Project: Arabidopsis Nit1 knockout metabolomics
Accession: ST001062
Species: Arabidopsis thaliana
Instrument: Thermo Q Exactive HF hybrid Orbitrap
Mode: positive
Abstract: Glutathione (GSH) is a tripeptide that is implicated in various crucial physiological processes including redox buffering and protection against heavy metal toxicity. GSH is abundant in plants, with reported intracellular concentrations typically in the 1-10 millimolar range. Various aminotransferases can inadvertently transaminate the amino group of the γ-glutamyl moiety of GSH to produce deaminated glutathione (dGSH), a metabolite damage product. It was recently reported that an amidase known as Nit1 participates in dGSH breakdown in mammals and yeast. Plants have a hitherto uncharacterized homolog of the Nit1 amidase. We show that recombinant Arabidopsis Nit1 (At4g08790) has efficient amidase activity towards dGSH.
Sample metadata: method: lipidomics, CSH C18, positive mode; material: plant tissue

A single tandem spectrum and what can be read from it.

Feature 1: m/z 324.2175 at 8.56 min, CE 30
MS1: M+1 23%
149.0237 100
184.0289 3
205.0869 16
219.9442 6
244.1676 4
C18H30NO4+; most likely C18H26O4 as [M+NH4]+. No structure assigned. Estimated probability 0.99.
Annotated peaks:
  149.0237: C8H5O3+ (loss of C10H25NO)
